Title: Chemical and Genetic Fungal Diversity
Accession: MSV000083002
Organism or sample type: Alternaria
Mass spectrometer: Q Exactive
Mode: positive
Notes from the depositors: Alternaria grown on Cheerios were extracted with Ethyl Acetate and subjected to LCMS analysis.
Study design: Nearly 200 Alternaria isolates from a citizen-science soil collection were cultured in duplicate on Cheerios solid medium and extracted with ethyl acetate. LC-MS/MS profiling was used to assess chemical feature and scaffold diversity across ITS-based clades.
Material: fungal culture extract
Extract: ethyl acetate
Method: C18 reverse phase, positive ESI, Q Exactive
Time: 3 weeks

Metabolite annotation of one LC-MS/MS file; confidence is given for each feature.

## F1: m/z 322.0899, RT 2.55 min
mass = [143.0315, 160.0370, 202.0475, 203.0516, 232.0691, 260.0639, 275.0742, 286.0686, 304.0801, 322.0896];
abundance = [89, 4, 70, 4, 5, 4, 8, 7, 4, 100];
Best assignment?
Ion C13H17NNaO7+, likely [M+Na]+ of C13H17NO7; structure open. Estimated probability 0.96.
Peaks: 322.0896: C13H17NNaO7+ (precursor); 304.0801: C13H15NNaO6+ (H2O lost); 202.0475: C9H9NNaO3+; 160.0370: C7H7NNaO2+; 143.0315: C4H8NaO4+
Candidates for C13H17NO7 [M+Na]+, with the chance of each: O=CC(Nc1ccc(C(=O)O)cc1)C(O)C(O)C(O)CO (in silico), p=0.11; O=C(O)c1ccccc1NC1OC(CO)C(O)C(O)C1O, p=0.05; N-(4-carboxyphenyl)hexopyranosylamine, O=C(O)c1ccc(NC2OC(CO)C(O)C(O)C2O)cc1, p=0.04; something else, p=0.80

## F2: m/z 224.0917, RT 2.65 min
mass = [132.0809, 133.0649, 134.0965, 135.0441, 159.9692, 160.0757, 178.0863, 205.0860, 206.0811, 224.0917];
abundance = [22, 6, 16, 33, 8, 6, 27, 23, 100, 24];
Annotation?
Ion C11H14NO4+, likely [M+H]+ of C11H13NO4; structure open. Estimated probability 0.85.
Peaks: 224.0917: C11H14NO4+ (precursor); 206.0811: C11H12NO3+ (H2O lost); 178.0863: C10H12NO2+ (CH2O2 lost); 160.0757: C10H10NO+ (CH2O2 + H2O lost); 135.0441: C8H7O2+ (C3H7NO2 lost); 134.0965: C9H12N+ (C2H2O4 lost); 133.0649: C9H9O+ (C2H5NO3 lost); 132.0809: C9H10N+ (C2H4O4 lost)

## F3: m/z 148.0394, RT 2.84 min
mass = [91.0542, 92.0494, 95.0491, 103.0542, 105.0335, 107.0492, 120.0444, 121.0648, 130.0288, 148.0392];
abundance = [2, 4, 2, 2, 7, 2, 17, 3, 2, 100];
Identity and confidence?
Ion formula C8H6NO2+; adduct and structure open. Estimated probability 1.00.
Peaks: 148.0392: C8H6NO2+ (precursor); 120.0444: C7H6NO+ (CO lost); 105.0335: C7H5O+ (HNCO lost); 92.0494: C6H6N+ (C2O2 lost)
Candidates for C8H5NO2 [M+H]+, with the chance of each: Isatin, O=C1C(O)=Nc2ccccc21, p=0.22; Phthalimide, O=C1N=C(O)c2ccccc21, p=0.09; something else, p=0.69
